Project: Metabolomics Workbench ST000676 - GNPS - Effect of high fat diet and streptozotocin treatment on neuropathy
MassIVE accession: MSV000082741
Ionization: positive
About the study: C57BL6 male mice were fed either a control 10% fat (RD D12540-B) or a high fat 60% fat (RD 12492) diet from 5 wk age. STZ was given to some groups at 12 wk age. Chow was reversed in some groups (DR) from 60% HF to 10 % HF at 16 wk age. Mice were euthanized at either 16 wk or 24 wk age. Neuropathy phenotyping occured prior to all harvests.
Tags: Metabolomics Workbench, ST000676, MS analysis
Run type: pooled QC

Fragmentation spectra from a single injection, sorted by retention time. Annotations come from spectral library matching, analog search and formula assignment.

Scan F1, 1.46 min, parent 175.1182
175.118 100 C6H15N4O2+ (precursor)
70.067 50
130.098 14 C5H12N3O+ loss of CH3NO
116.072 12
158.093 10 C6H12N3O2+ loss of NH3
60.058 9
71.050 2 C4H7O+ loss of C2H8N4O
68.051 2
72.083 2
112.088 1
Call: C6H14N4O2, seen as [M+H]+. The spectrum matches Arginine, N=C(N)NCCCC(N)C(=O)O (MSI level 2). (Organic acids and derivatives / Carboxylic acids and derivatives)

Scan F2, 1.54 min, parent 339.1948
189.127 100 C13H17O+ loss of C9H10O2
133.064 43 C9H9O+
339.196 10 C22H27O3+ (precursor)
105.070 3
Call: Ion formula C22H27O3+; adduct and structure open. (p = 0.99)

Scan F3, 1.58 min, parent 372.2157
159.117 100 C12H15+
133.065 33 C9H9O+
372.213 27 C22H30NO4+ (precursor)
355.190 24 C22H27O4+ loss of NH3
205.120 17
309.186 12 C21H25O2+ loss of CH5NO2
144.093 9
131.084 5
119.085 4 C9H11+
157.100 3
Call: Ion C22H30NO4+, likely [M+NH4]+ of C22H26O4; structure open. (p = 0.94)

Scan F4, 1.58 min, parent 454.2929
313.273 100 C19H37O3+ loss of C2H8NO4P
454.295 62 C21H45NO7P+ (precursor)
436.279 9 C21H43NO6P+ loss of H2O
282.278 3
413.264 2
393.241 2
257.244 2
312.280 2
Call: Fragments are those of a lysophosphatidylethanolamine. Mass fits LPE 16:0, C21H44NO7P, as [M+H]+.

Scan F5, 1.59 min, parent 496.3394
496.339 100 C24H51NO7P+ (precursor)
184.073 40 C5H15NO4P+
478.329 18 C24H49NO6P+ loss of H2O
104.108 8 C5H14NO+
313.274 3 C19H37O3+ loss of C5H14NO4P
124.999 2 C2H6O4P+
86.097 2 C5H12N+
494.763 1
258.109 1
419.253 1
Call: [M+H]+ of LPC 16:0, C24H50NO7P (rule-based lipid annotation). The spectrum gives chain length, not branching or attachment site.

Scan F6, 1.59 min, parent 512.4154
512.415 100 C26H58NO8+ (precursor)
327.201 62 C14H31O8+ loss of C12H27N
495.388 16 C26H55O8+ loss of NH3
133.086 15 C6H13O3+
89.060 8 C4H9O2+
177.112 7 C8H17O4+
283.174 2
221.138 2
239.147 2
Call: Ion C26H58NO8+, likely [M+NH4]+ of C26H54O8; structure open. Likely class: Organooxygen compounds. (p = 0.97).
Structure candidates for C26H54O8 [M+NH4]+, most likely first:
- Dodecylheptaglycol, CCCCCCCCCCCCOCCOCCOCCOCCOCCOCCOCCO: 18%
- CCCCCCCCCCC(C)OCCOCCOCCOCCOCCOCCOCCO (in silico): 7%
- CCCCCCCC(CCCC)OCCOCCOCCOCCOCCOCCOCCO: 6%
- none of these: 69%

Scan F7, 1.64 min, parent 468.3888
468.390 100 C24H54NO7+ (precursor)
283.176 85 C12H27O7+ loss of C12H27N
451.364 34 C24H51O7+ loss of NH3
133.086 19
89.061 12
177.112 11
239.149 3 C10H23O6+
195.122 3
Call: Ion C24H54NO7+, likely [M+NH4]+ of C24H50O7; structure open. Likely class: Organooxygen compounds. (p = 0.98).
Structure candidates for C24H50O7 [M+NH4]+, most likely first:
- Hexaethylene glycol monododecyl ether, CCCCCCCCCCCCOCCOCCOCCOCCOCCOCCO: 45%
- CCCCCCCCCCC(C)OCCOCCOCCOCCOCCOCCO (in silico): 4%
- CCCCCCCC(CCCC)OCCOCCOCCOCCOCCOCCO: 3%
- none of these: 48%

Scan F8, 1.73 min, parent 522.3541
522.355 100 C26H53NO7P+ (precursor)
184.073 36 C5H15NO4P+
504.345 11 C26H51NO6P+ loss of H2O
104.108 4
477.215 2
435.171 2
125.000 1
339.289 1
86.098 1
229.004 1
Call: lysophosphatidylcholine; LPC 18:1; C26H52NO7P; [M+H]+.

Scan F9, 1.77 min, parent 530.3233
530.318 100 C27H49NO7P+ (precursor)
389.305 96 C25H41O3+ loss of C2H8NO4P
474.133 10
487.250 6
367.282 4 C22H39O4+ loss of C5H10NO3P
441.239 3
487.226 2
Call: Fragments are those of a lysophosphatidylethanolamine. Mass fits LPE 22:4, C27H48NO7P, as [M+H]+.

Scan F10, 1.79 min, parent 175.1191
175.118 100 C6H15N4O2+ (precursor)
70.067 48
116.070 12 C5H10NO2+ (piece *CCCC(N)C(=O)O)
158.091 10 C6H12N3O2+ loss of NH3
130.096 8 C5H12N3O+ loss of CH3NO
60.059 6
112.087 3 C5H10N3+ loss of CH5NO2
157.106 2
157.114 2
72.082 2
Call: C6H14N4O2, seen as [M+H]+. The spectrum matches Arginine, N=C(N)NCCCC(N)C(=O)O (MSI level 2). Compound class: Organic acids and derivatives > Carboxylic acids and derivatives.

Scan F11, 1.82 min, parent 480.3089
339.290 100 C21H39O3+ loss of C2H8NO4P
480.310 74 C23H47NO7P+ (precursor)
462.301 14
308.297 4
419.257 2
Call: LPE 18:1, C23H46NO7P, [M+H]+; lysophosphatidylethanolamine by its class-specific fragments.

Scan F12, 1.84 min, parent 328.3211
311.295 100 C20H39O2+ loss of NH3
328.325 26
310.310 10 C20H40NO+ loss of H2O
165.163 7 C12H21+ loss of C8H21NO2
151.150 6
109.099 6
233.235 5
293.217 5
95.086 5 C7H11+
121.099 5
Call: Ion formula C20H42NO2+; adduct and structure open. (p = 1.00)

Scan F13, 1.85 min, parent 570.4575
570.456 100 C29H64NO9+ (precursor)
371.227 45 C16H35O9+ loss of C13H29N
133.085 10 C6H13O3+
553.428 9 C29H61O9+ loss of NH3
177.112 7 C8H17O4+
89.060 4 C4H9O2+
327.200 2 C14H31O8+
221.137 2
283.174 2
265.164 1
Call: Ion C29H64NO9+, likely [M+NH4]+ of C29H60O9; structure open. Likely class: Organooxygen compounds. (p = 0.96).
Structure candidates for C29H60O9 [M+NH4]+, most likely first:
- CCCCCCCCCCCC(C)OCCOCCOCCOCCOCCOCCOCCOCCO: 23%
- CCCCCCCCCCCCCOCCOCCOCCOCCOCCOCCOCCOCCO: 6%
- CCCCCCC(CCCCCC)OCCOCCOCCOCCOCCOCCOCCOCCO (in silico): 3%
- none of these: 68%

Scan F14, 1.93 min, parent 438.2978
438.299 100 C21H45NO6P+ (precursor)
266.284 29 C18H36N+ loss of C3H9O6P
420.286 14 C21H43NO5P+ loss of H2O
284.295 12 C18H38NO+ loss of C3H7O5P
421.352 5
319.197 4
364.265 3
395.254 2
239.149 2
378.231 2
Call: [M+H]+ of C21H44NO6P. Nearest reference: LPE O-16:1; the fit is partial. (ether lysophosphatidylethanolamine)

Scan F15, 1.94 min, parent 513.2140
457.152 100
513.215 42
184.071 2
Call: Not annotated.

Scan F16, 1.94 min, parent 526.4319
526.431 100 C27H60NO8+ (precursor)
327.202 70 C14H31O8+ loss of C13H29N
133.086 18
509.407 17 C27H57O8+ loss of NH3
177.112 9
89.060 8
283.176 3 C12H27O7+
221.138 3
239.150 2
509.190 2
Call: Ion C27H60NO8+, likely [M+NH4]+ of C27H56O8; structure open. Likely class: Organooxygen compounds. (p = 0.92)

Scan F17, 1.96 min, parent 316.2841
316.286 100 C18H38NO3+ (precursor)
256.264 26 C16H34NO+ loss of C2H4O2
87.046 6
299.258 3 C18H35O3+ loss of NH3
274.275 2 C16H36NO2+ loss of C2H2O
230.250 1
267.228 1
281.249 1
70.067 1
102.091 1
Call: Ion formula C18H38NO3+; adduct and structure open. (p = 1.00).
Structure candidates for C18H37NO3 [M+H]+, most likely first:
- 2-[dodecyl(2-hydroxyethyl)amino]ethyl acetate, CCCCCCCCCCCCN(CCO)CCOC(C)=O: 26%
- none of these: 74%

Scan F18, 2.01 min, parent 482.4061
482.404 100 C25H56NO7+ (precursor)
283.175 92 C12H27O7+ loss of C13H29N
465.378 34 C25H53O7+ loss of NH3
133.086 22
89.060 13
177.111 13
239.148 4 C10H23O6+
195.122 3
Call: Ion C25H56NO7+, likely [M+NH4]+ of C25H52O7; structure open. Likely class: Organooxygen compounds. (p = 0.94).
Structure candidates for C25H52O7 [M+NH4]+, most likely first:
- CCCCCCCCCCCCCOCCOCCOCCOCCOCCOCCO: 22%
- CCCCCCCCCCCC(C)OCCOCCOCCOCCOCCOCCO (in silico): 10%
- none of these: 68%

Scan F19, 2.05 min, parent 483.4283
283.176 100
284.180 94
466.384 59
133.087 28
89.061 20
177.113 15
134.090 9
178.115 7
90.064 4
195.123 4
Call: Unassigned.

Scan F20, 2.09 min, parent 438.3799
239.149 100 C10H23O6+ loss of C13H29N
438.379 65 C23H52NO6+ (precursor)
421.353 55 C23H49O6+ loss of NH3
133.086 29
89.061 18
177.112 9
266.284 6
195.121 4 C8H19O5+
284.295 4
151.097 3
Call: Ion C23H52NO6+, likely [M+NH4]+ of C23H48O6; structure open. Likely class: Organooxygen compounds. (p = 0.98).
Structure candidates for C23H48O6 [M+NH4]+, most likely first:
- 2-[2-[2-[2-(2-tridecoxyethoxy)ethoxy]ethoxy]ethoxy]ethanol, CCCCCCCCCCCCCOCCOCCOCCOCCOCCO: 20%
- CCCCCCCCCCCC(C)OCCOCCOCCOCCOCCO (in silico): 8%
- CC(C)CC(C)CCCC(C)CCOCCOCCOCCOCCOCCO: 3%
- none of these: 69%

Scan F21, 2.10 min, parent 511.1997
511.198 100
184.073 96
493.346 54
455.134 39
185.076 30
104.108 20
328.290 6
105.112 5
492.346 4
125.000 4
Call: Unknown.

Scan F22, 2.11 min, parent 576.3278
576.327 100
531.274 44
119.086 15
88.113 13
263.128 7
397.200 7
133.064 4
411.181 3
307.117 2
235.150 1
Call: No confident match or formula.

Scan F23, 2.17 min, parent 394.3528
195.123 100 C8H19O5+ loss of C13H29N
377.327 66 C21H45O5+ loss of NH3
394.354 44 C21H48NO5+ (precursor)
133.086 20
89.061 19
177.113 7
151.096 5 C6H15O4+
Call: Ion C21H48NO5+, likely [M+NH4]+ of C21H44O5; structure open. Likely class: Organooxygen compounds. (p = 0.95).
Structure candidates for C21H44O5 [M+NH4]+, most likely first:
- 2-[2-[2-(2-tridecoxyethoxy)ethoxy]ethoxy]ethanol, CCCCCCCCCCCCCOCCOCCOCCOCCO: 26%
- 2-[2-[2-[2-(11-methyldodecoxy)ethoxy]ethoxy]ethoxy]ethanol, CC(C)CCCCCCCCCCOCCOCCOCCOCCO: 3%
- none of these: 71%

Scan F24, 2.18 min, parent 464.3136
464.313 100 C23H47NO6P+ (precursor)
292.300 35 C20H38N+ loss of C3H9O6P
310.311 23 C20H40NO+ loss of C3H7O5P
446.303 22 C23H45NO5P+ loss of H2O
390.277 5 C20H41NO4P+ loss of C3H6O2
171.138 1 C10H19O2+
155.012 1
173.020 1
421.272 1
Call: Lipid LPE O-18:2 (C23H46NO6P, [M+H]+); chains and positions are not fixed. (p = 0.95)

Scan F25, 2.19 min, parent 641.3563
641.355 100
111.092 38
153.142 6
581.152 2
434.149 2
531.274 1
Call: No confident match or formula.

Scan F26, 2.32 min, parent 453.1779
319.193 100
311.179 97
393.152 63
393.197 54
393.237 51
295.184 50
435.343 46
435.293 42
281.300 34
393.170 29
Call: No annotation.

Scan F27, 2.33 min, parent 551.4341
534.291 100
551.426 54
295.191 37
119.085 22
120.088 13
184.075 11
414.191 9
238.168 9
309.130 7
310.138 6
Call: Unassigned.

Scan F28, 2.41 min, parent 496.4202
496.421 100 C26H58NO7+ (precursor)
283.175 72 C12H27O7+
479.395 25 C26H55O7+ loss of NH3
133.086 15
177.112 9
89.061 9
239.150 3
195.123 2
Call: Ion C26H58NO7+, likely [M+NH4]+ of C26H54O7; structure open. Likely class: Organooxygen compounds. (p = 0.99).
Structure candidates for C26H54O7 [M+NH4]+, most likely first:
- 3,6,9,12,15,18-Hexaoxadotriacontan-1-ol, CCCCCCCCCCCCCCOCCOCCOCCOCCOCCOCCO: 30%
- CCCCCCCCCCCCC(C)OCCOCCOCCOCCOCCOCCO (in silico): 7%
- none of these: 63%

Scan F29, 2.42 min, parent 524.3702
524.371 100 C26H55NO7P+ (precursor)
184.074 28 C5H15NO4P+
506.360 15 C26H53NO6P+ loss of H2O
104.108 6
341.306 2 C21H41O3+ loss of C5H14NO4P
125.000 1 C2H6O4P+
522.700 1
86.098 1
447.287 1
258.110 1
Call: Lipid: LPC 18:0 (C26H54NO7P, [M+H]+). Branching and the place of the chain on the backbone are not determined.

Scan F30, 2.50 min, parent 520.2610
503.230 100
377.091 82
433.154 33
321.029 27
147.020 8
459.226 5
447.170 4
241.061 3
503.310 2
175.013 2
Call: Unassigned.

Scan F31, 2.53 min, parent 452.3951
239.149 100 C10H23O6+
452.396 81 C24H54NO6+ (precursor)
435.370 47 C24H51O6+ loss of NH3
133.086 25
89.061 14
177.111 8
195.123 4
151.096 3
Call: Ion C24H54NO6+, likely [M+NH4]+ of C24H50O6; structure open. Likely class: Organooxygen compounds. (p = 0.98).
Structure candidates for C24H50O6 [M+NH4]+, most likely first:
- CCCCCCCCCCCCCCOCCOCCOCCOCCOCCO: 43%
- CCCCCCCCCCCCC(C)OCCOCCOCCOCCOCCO (in silico): 5%
- none of these: 52%

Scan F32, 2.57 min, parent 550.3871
550.387 100 C28H57NO7P+ (precursor)
533.278 22
184.072 14 C5H15NO4P+
532.378 8 C28H55NO6P+ loss of H2O
119.085 4 C9H11+
104.108 3 C5H14NO+
120.090 2
264.131 1
263.129 1
398.200 1
Call: Lipid: LPC 20:1 (C28H56NO7P, [M+H]+).

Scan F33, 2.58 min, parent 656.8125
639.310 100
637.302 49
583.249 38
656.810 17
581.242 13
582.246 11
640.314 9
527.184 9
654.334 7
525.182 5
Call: No annotation.

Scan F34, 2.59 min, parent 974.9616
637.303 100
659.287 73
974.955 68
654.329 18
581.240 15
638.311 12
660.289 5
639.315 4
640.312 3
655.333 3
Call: No annotation.

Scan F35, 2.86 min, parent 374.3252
357.300 100 C21H41O4+ loss of NH3
339.289 95 C21H39O3+ loss of H2O + NH3
265.252 63 C18H33O+ loss of C3H11NO3
247.242 28 C18H31+ loss of C3H13NO4
374.324 24 C21H44NO4+ (precursor)
283.262 10 C18H35O2+ loss of C3H9NO2
121.101 9 C9H13+
135.115 7
149.133 7 C11H17+
326.336 4
Call: Lipid MG 18:1 (C21H40O4, [M+NH4]+); chains and positions are not fixed. (p = 0.91)

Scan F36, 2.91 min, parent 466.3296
466.330 100 C23H49NO6P+ (precursor)
294.316 38 C20H40N+ loss of C3H9O6P
312.327 19 C20H42NO+ loss of C3H7O5P
448.321 18
392.290 5 C20H43NO4P+ loss of C3H6O2
423.284 2 C21H44O6P+ loss of C2H5N
155.011 2 C3H8O5P+
Call: Ion C23H49NO6P+, likely [M+H]+ of C23H48NO6P; structure open. Likely class: Glycerophospholipids. (p = 0.98)

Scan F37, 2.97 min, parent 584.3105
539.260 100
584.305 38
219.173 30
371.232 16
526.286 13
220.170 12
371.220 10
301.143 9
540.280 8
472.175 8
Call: Unknown.

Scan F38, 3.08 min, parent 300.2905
283.263 100 C18H35O2+ loss of NH3
265.254 32 C18H33O+ loss of H2O + NH3
247.243 26 C18H31+ loss of 2 H2O + NH3
300.292 18 C18H38NO2+ (precursor)
283.180 10
163.148 7 C12H19+ loss of C6H19NO2
149.130 7
135.116 7 C10H15+ loss of C8H23NO2
121.099 6
153.125 5
Call: Ion formula C18H38NO2+; adduct and structure open. (p = 1.00)
